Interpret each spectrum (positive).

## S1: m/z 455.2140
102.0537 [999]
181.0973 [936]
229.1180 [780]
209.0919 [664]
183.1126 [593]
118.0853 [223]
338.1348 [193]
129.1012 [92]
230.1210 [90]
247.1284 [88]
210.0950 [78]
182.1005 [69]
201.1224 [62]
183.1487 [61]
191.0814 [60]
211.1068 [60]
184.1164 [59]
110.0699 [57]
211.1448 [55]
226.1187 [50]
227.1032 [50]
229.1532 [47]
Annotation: Ion formula C20H31N4O8+; adduct and structure open. RT = 242 s.
Assigned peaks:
  m/z 102.0537 C4H8NO2+
  m/z 110.0699 C5H8N3+
  m/z 118.0853 C5H12NO2+
  m/z 129.1012 C6H13N2O+
  m/z 181.0973 C9H13N2O2+
  m/z 183.1126 C9H15N2O2+
  m/z 183.1487 C10H19N2O+
  m/z 191.0814 C10H11N2O2+
  m/z 201.1224 C9H17N2O3+
  m/z 209.0919 C10H13N2O3+
  m/z 211.1068 C10H15N2O3+
  m/z 229.1532 C11H21N2O3+

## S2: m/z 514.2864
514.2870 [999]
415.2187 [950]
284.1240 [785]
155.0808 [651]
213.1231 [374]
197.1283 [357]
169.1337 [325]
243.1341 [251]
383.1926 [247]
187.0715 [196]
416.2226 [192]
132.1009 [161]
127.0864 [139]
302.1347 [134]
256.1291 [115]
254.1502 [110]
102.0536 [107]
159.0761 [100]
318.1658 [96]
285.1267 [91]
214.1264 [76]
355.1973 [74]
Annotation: Likely formula C23H39N5O8 ([M+H]+, ion C23H40N5O8+). RT = 245 s.
Assigned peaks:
  m/z 102.0536 C4H8NO2+
  m/z 127.0864 C6H11N2O+
  m/z 132.1009 C6H14NO2+
  m/z 155.0808 C7H11N2O2+
  m/z 159.0761 C6H11N2O3+
  m/z 169.1337 C9H17N2O+
  m/z 187.0715 C7H11N2O4+
  m/z 197.1283 C10H17N2O2+
  m/z 213.1231 C10H17N2O3+
  m/z 284.1240 C12H18N3O5+
  m/z 302.1347 C12H20N3O6+
  m/z 514.2870 C23H40N5O8+ precursor

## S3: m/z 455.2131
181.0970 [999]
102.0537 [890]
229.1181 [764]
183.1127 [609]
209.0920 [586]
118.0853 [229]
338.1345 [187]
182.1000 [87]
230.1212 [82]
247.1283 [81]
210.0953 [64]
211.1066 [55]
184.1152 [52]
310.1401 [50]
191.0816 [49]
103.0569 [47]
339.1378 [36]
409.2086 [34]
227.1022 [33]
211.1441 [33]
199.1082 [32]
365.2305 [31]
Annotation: Ion formula C20H31N4O8+; adduct and structure open. RT = 250 s.
Assigned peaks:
  m/z 102.0537 C4H8NO2+
  m/z 118.0853 C5H12NO2+
  m/z 181.0970 C9H13N2O2+
  m/z 183.1127 C9H15N2O2+
  m/z 191.0816 C10H11N2O2+
  m/z 209.0920 C10H13N2O3+
  m/z 211.1066 C10H15N2O3+

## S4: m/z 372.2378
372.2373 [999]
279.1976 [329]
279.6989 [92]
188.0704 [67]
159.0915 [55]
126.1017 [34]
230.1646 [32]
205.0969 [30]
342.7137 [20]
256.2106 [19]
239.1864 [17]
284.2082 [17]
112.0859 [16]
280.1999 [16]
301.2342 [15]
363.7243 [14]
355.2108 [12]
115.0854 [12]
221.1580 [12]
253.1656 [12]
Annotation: Unknown. RT = 263 s

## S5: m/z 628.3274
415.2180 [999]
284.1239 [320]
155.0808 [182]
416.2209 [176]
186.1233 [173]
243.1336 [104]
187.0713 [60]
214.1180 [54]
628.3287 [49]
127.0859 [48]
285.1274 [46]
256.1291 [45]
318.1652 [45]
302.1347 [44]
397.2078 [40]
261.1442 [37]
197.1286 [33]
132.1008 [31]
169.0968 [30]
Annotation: Likely formula C27H45N7O10 ([M+H]+, ion C27H46N7O10+). RT = 264 s.
Structure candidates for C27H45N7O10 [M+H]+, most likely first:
  CCC(C)C(NC(=O)C(CCC(=O)O)NC(=O)CNC(=O)C1CCCN1C(=O)C(NC(=O)C(N)CC(N)=O)C(C)C)C(=O)O (in silico) 8%
  CC(C)CC(NC(=O)C(CCC(=O)O)NC(=O)CNC(=O)C1CCCN1C(=O)C(NC(=O)C(N)CC(N)=O)C(C)C)C(=O)O (in silico) 3%
  other 89%
Assigned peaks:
  m/z 127.0859 C6H11N2O+
  m/z 155.0808 C7H11N2O2+
  m/z 186.1233 C8H16N3O2+
  m/z 214.1180 C9H16N3O3+
  m/z 628.3287 C27H46N7O10+ precursor

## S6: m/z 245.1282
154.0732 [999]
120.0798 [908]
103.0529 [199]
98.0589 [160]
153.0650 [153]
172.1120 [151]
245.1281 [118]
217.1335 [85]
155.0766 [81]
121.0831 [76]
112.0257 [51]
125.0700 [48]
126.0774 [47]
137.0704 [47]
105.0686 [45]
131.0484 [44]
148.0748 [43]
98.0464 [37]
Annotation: Ion formula C14H17N2O2+; adduct and structure open. RT = 280 s.
Assigned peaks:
  m/z 98.0589 C5H8NO+
  m/z 103.0529 C8H7+
  m/z 105.0686 C8H9+
  m/z 125.0700 C6H9N2O+
  m/z 131.0484 C9H7O+
  m/z 137.0704 C7H9N2O+
  m/z 148.0748 C9H10NO+
  m/z 153.0650 C7H9N2O2+
  m/z 172.1120 C12H14N+
  m/z 217.1335 C13H17N2O+
  m/z 245.1281 C14H17N2O2+ precursor

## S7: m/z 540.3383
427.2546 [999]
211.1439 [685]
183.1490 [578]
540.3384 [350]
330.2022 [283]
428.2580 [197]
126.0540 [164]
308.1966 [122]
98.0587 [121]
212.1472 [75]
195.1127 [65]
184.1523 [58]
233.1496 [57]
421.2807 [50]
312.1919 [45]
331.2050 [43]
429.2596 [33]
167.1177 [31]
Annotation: Likely formula C26H45N5O7 ([M+H]+, ion C26H46N5O7+). RT = 285 s.
Structure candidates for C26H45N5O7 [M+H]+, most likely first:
  CCC(C)C(N)C(=O)N1CCCC1C(=O)N1CCCC1C(=O)NC(CC(C)C)C(=O)NC(C(=O)O)C(C)O 46%
  CCC(C)C(N)C(=O)N1CCCC1C(=O)N1CCCC1C(=O)NC(C(=O)NC(C(=O)O)C(C)O)C(C)CC (in silico) 4%
  CC(C)CC(N)C(=O)N1CCCC1C(=O)N1CCCC1C(=O)NC(CC(C)C)C(=O)NC(C(=O)O)C(C)O (in silico) 3%
  other 47%
Assigned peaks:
  m/z 98.0587 C5H8NO+
  m/z 126.0540 C6H8NO2+
  m/z 183.1490 C10H19N2O+
  m/z 195.1127 C10H15N2O2+
  m/z 211.1439 C11H19N2O2+
  m/z 308.1966 C16H26N3O3+
  m/z 312.1919 C15H26N3O4+
  m/z 540.3384 C26H46N5O7+ precursor

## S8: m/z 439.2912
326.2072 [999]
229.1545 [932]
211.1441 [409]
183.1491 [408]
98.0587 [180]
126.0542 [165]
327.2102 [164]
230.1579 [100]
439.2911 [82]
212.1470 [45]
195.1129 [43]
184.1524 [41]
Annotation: Likely formula C22H38N4O5 ([M+H]+, ion C22H39N4O5+). Likely class: Polypeptides. RT = 301 s.
Structure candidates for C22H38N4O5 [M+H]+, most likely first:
  CC(C)CC(N)C(=O)N1CCCC1C(=O)N1CCCC1C(=O)NC(CC(C)C)C(=O)O 9%
  CCC(C)C(N)C(=O)N1CCCC1C(=O)N1CCCC1C(=O)NC(CC(C)C)C(=O)O (in silico) 7%
  CCC(C)C(NC(=O)C1CCCN1C(=O)C1CCCN1C(=O)C(N)CC(C)C)C(=O)O (in silico) 4%
  CCC(C)C(N)C(=O)N1CCCC1C(=O)N1CCCC1C(=O)NC(C(=O)O)C(C)CC (in silico) 4%
  other 76%
Assigned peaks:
  m/z 98.0587 C5H8NO+
  m/z 126.0542 C6H8NO2+
  m/z 183.1491 C10H19N2O+
  m/z 195.1129 C10H15N2O2+
  m/z 439.2911 C22H39N4O5+ precursor

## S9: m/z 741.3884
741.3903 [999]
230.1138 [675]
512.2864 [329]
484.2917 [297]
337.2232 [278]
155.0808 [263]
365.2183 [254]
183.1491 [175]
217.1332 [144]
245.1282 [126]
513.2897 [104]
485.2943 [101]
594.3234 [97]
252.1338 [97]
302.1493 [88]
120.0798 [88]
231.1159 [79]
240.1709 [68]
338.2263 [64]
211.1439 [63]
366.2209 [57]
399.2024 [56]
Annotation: Likely formula C36H52N8O9 ([M+H]+, ion C36H53N8O9+). RT = 308 s.
Structure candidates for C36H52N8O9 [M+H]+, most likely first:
  CCC(C)C(NC(=O)C1CCCN1C(=O)CNC(=O)C1CCCN1C(=O)C(N)Cc1ccccc1)C(=O)N1CCCC1C(=O)NC(CC(N)=O)C(=O)O 48%
  other 52%
Assigned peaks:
  m/z 155.0808 C7H11N2O2+
  m/z 183.1491 C10H19N2O+
  m/z 211.1439 C11H19N2O2+
  m/z 217.1332 C13H17N2O+
  m/z 741.3903 C36H53N8O9+ precursor

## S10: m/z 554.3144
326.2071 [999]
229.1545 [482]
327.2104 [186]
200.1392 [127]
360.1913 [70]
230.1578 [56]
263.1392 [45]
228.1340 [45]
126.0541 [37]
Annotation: Likely formula C26H43N5O8 ([M+H]+, ion C26H44N5O8+). Likely class: Polypeptides. RT = 317 s.
Structure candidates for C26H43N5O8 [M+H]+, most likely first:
  CCC(C)C(NC(=O)C1CCCN1C(=O)C1CCCN1C(=O)C(NC(=O)C(N)CC(=O)O)C(C)CC)C(=O)O (in silico) 8%
  CCC(C)C(NC(=O)C(N)CC(=O)O)C(=O)N1CCCC1C(=O)N1CCCC1C(=O)NC(CC(C)C)C(=O)O (in silico) 3%
  other 89%

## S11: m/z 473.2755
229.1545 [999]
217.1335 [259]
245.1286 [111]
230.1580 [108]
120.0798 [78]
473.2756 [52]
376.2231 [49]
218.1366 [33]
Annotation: Likely formula C25H36N4O5 ([M+H]+, ion C25H37N4O5+). RT = 327 s.
Structure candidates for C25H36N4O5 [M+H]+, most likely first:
  CCC(C)C(NC(=O)C1CCCN1C(=O)C(Cc1ccccc1)NC(=O)C1CCCN1)C(=O)O (in silico) 19%
  CC(C)CC(NC(=O)C1CCCN1C(=O)C(Cc1ccccc1)NC(=O)C1CCCN1)C(=O)O (in silico) 3%
  other 78%
Assigned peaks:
  m/z 217.1335 C13H17N2O+
  m/z 473.2756 C25H37N4O5+ precursor

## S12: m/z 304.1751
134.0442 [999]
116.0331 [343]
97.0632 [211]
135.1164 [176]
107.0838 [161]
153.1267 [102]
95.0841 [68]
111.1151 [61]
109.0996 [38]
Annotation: Likely formula C14H25NO6 ([M+H]+, ion C14H26NO6+). Likely class: Carboxylic acids and derivatives. RT = 405 s.
Structure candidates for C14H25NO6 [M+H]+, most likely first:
  3-hydroxydecanoyl aspartic acid, CCCCCCCC(O)CC(=O)NC(CC(=O)O)C(=O)O (in silico) 15%
  other 85%
Assigned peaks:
  m/z 95.0841 C7H11+
  m/z 97.0632 C6H9O+
  m/z 107.0838 C8H11+
  m/z 111.1151 C8H15+
  m/z 116.0331 C4H6NO3+
  m/z 134.0442 C4H8NO4+
  m/z 135.1164 C10H15+
  m/z 153.1267 C10H17O+

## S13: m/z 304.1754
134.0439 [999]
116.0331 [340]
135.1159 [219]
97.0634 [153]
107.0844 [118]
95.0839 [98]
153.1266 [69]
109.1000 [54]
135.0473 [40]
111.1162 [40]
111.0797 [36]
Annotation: Likely formula C14H25NO6 ([M+H]+, ion C14H26NO6+). Likely class: Carboxylic acids and derivatives. RT = 407 s.
Structure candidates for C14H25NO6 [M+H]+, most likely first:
  3-hydroxydecanoyl aspartic acid, CCCCCCCC(O)CC(=O)NC(CC(=O)O)C(=O)O (in silico) 15%
  other 85%
Assigned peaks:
  m/z 95.0839 C7H11+
  m/z 97.0634 C6H9O+
  m/z 107.0844 C8H11+
  m/z 109.1000 C8H13+
  m/z 116.0331 C4H6NO3+
  m/z 134.0439 C4H8NO4+
  m/z 135.1159 C10H15+
  m/z 153.1266 C10H17O+

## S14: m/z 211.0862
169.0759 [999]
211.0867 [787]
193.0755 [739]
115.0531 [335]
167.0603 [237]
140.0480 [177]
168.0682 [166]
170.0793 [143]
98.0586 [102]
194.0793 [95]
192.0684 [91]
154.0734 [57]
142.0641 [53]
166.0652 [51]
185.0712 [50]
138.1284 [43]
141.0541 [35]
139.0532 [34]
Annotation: Level 3: C13H10N2O | [M+H]+ | 1-acetyl beta carboline or isomer | CC(=O)c1nccc2c1[nH]c1ccccc12. RT = 437 s.
Assigned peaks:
  m/z 166.0652 C12H8N+
  m/z 167.0603 C11H7N2+
  m/z 169.0759 C11H9N2+
  m/z 185.0712 C11H9N2O+
  m/z 193.0755 C13H9N2+
  m/z 211.0867 C13H11N2O+ precursor

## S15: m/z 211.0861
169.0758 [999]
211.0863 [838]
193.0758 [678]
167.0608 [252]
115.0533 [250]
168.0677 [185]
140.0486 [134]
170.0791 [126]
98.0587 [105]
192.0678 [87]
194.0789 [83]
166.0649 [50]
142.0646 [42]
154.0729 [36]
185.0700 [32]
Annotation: Tentative: 1-acetyl beta carboline (C13H10N2O, [M+H]+), CC(=O)c1nccc2c1[nH]c1ccccc12, or a close isomer. RT = 438 s.
Assigned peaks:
  m/z 166.0649 C12H8N+
  m/z 167.0608 C11H7N2+
  m/z 169.0758 C11H9N2+
  m/z 185.0700 C11H9N2O+
  m/z 193.0758 C13H9N2+
  m/z 211.0863 C13H11N2O+ precursor

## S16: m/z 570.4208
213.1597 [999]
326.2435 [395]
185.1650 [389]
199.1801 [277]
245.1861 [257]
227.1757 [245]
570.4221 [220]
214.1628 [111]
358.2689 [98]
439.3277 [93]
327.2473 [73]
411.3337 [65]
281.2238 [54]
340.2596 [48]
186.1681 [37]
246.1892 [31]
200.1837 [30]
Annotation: Likely formula C29H55N5O6 ([M+H]+, ion C29H56N5O6+). RT = 469 s.
Assigned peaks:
  m/z 185.1650 C10H21N2O+
  m/z 199.1801 C11H23N2O+
  m/z 281.2238 C21H29+
  m/z 326.2435 C17H32N3O3+
  m/z 340.2596 C18H34N3O3+
  m/z 358.2689 C18H36N3O4+
  m/z 570.4221 C29H56N5O6+ precursor

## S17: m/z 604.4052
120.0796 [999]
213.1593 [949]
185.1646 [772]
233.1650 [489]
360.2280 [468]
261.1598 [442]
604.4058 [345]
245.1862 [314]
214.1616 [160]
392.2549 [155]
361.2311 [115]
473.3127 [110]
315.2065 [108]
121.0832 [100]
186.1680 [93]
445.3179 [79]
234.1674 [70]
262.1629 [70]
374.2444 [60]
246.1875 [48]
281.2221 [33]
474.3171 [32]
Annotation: Likely formula C32H53N5O6 ([M+H]+, ion C32H54N5O6+). RT = 475 s.
Assigned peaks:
  m/z 185.1646 C10H21N2O+
  m/z 213.1593 C11H21N2O2+
  m/z 233.1650 C14H21N2O+
  m/z 360.2280 C20H30N3O3+
  m/z 374.2444 C21H32N3O3+
  m/z 392.2549 C21H34N3O4+
  m/z 604.4058 C32H54N5O6+ precursor

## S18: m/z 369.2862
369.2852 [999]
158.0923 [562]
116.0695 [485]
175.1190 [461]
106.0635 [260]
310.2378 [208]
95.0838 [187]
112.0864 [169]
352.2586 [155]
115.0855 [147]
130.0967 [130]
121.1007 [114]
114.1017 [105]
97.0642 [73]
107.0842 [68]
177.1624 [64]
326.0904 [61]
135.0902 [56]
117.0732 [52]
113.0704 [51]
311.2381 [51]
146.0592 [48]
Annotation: Likely formula C19H36N4O3 ([M+H]+, ion C19H37N4O3+). RT = 478 s.
Assigned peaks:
  m/z 95.0838 C7H11+
  m/z 97.0642 C6H9O+
  m/z 106.0635 C7H8N+
  m/z 107.0842 C8H11+
  m/z 112.0864 C5H10N3+
  m/z 113.0704 C5H9N2O+
  m/z 114.1017 C5H12N3+
  m/z 115.0855 C5H11N2O+
  m/z 116.0695 C5H10NO2+
  m/z 121.1007 C9H13+
  m/z 130.0967 C5H12N3O+
  m/z 135.0902 C8H11N2+
  m/z 146.0592 C9H8NO+
  m/z 158.0923 C6H12N3O2+
  m/z 177.1624 C13H21+
  m/z 310.2378 C18H32NO3+
  m/z 352.2586 C19H34N3O3+
  m/z 369.2852 C19H37N4O3+ precursor

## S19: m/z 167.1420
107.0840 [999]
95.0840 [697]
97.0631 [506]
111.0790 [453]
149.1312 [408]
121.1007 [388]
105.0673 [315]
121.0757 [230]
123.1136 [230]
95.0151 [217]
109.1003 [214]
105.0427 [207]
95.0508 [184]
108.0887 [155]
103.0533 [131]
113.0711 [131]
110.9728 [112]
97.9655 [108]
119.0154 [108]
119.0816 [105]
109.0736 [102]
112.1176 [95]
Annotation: Ion formula C11H19O+; adduct and structure open. RT = 500 s.
Structure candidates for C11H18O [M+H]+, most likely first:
  Nopol, CC1(C)C2CC=C(CCO)C1C2 10%
  3-but-3-enyl-2,3-dimethylcyclopentan-1-one, C=CCCC1(C)CCC(=O)C1C 5%
  3-methyl-6-prop-1-en-2-ylcycloheptan-1-one, C=C(C)C1CCC(C)CC(=O)C1 5%
  3,3,6-trimethyl-2,3a,4,5,6,6a-hexahydropentalen-1-one, CC1CCC2C1C(=O)CC2(C)C 4%
  2,4-Undecadienal, CCCCCCC=CC=CC=O 3%
  other 73%
Assigned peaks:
  m/z 95.0840 C7H11+
  m/z 97.0631 C6H9O+
  m/z 105.0673 C8H9+
  m/z 107.0840 C8H11+
  m/z 109.1003 C8H13+
  m/z 111.0790 C7H11O+
  m/z 121.1007 C9H13+
  m/z 149.1312 C11H17+

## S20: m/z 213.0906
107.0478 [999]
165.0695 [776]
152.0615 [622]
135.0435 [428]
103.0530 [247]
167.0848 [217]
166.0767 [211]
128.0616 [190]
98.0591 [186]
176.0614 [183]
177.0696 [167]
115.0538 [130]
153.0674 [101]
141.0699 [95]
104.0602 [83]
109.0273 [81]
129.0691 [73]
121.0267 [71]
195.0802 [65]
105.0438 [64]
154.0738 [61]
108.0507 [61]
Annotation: Ion formula C14H13O2+; adduct and structure open. RT = 527 s.
Assigned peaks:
  m/z 103.0530 C8H7+
  m/z 107.0478 C7H7O+
  m/z 109.0273 C6H5O2+
  m/z 115.0538 C9H7+
  m/z 121.0267 C7H5O2+
  m/z 129.0691 C10H9+
  m/z 135.0435 C8H7O2+
  m/z 141.0699 C11H9+
  m/z 165.0695 C13H9+
  m/z 167.0848 C13H11+
  m/z 177.0696 C14H9+
  m/z 195.0802 C14H11O+

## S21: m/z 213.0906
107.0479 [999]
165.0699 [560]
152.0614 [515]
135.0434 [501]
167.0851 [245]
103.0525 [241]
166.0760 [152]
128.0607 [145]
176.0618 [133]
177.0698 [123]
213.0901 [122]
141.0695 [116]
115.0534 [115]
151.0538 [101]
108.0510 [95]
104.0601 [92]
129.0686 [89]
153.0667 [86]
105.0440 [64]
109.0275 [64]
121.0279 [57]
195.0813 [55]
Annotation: Ion formula C14H13O2+; adduct and structure open. RT = 531 s.
Assigned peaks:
  m/z 103.0525 C8H7+
  m/z 107.0479 C7H7O+
  m/z 109.0275 C6H5O2+
  m/z 115.0534 C9H7+
  m/z 121.0279 C7H5O2+
  m/z 129.0686 C10H9+
  m/z 135.0434 C8H7O2+
  m/z 141.0695 C11H9+
  m/z 151.0538 C12H7+
  m/z 165.0699 C13H9+
  m/z 167.0851 C13H11+
  m/z 177.0698 C14H9+
  m/z 213.0901 C14H13O2+ precursor

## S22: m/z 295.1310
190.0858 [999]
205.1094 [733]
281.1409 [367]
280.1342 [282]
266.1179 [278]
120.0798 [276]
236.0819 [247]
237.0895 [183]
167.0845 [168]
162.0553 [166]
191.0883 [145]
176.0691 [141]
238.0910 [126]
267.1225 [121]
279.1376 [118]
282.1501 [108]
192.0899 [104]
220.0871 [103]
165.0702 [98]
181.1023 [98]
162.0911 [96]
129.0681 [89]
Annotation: Not annotated. RT = 532 s

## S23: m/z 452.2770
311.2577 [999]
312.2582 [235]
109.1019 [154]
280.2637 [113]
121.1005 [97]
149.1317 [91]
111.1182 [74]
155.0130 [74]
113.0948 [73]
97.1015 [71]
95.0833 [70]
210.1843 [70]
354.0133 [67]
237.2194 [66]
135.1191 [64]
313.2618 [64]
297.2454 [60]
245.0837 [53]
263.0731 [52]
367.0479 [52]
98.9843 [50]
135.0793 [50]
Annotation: Lipid LPE 16:1 (C21H42NO7P, [M+H]+); chains and positions are not fixed. RT = 585 s.
Assigned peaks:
  m/z 95.0833 C7H11+
  m/z 97.1015 C7H13+
  m/z 98.9843 H4O4P+
  m/z 109.1019 C8H13+
  m/z 113.0948 C7H13O+
  m/z 121.1005 C9H13+
  m/z 135.0793 C9H11O+
  m/z 149.1317 C11H17+
  m/z 210.1843 C13H24NO+
  m/z 237.2194 C16H29O+
  m/z 280.2637 C18H34NO+
  m/z 311.2577 C19H35O3+

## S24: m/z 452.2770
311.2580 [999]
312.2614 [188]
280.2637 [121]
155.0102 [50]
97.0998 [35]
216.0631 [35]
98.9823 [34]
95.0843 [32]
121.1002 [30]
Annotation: Lipid LPE 16:1 (C21H42NO7P, [M+H]+); chains and positions are not fixed. RT = 592 s.
Assigned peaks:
  m/z 280.2637 C18H34NO+
  m/z 311.2580 C19H35O3+

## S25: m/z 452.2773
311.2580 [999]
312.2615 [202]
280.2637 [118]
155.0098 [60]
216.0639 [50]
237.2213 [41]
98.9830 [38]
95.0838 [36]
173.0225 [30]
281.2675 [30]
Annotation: Lipid LPE 16:1 (C21H42NO7P, [M+H]+); chains and positions are not fixed. RT = 594 s.
Assigned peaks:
  m/z 237.2213 C16H29O+
  m/z 280.2637 C18H34NO+
  m/z 311.2580 C19H35O3+

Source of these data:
Source: Photorhabdus or Xenorhabdus
Acquired on: impact
Preparation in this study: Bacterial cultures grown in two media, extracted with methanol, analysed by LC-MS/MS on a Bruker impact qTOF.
Method: Bruker impact qTOF LC-MS/MS
Material: bacterial culture extract
Extract: methanol
Project: PhotoXeno Thai screen
MassIVE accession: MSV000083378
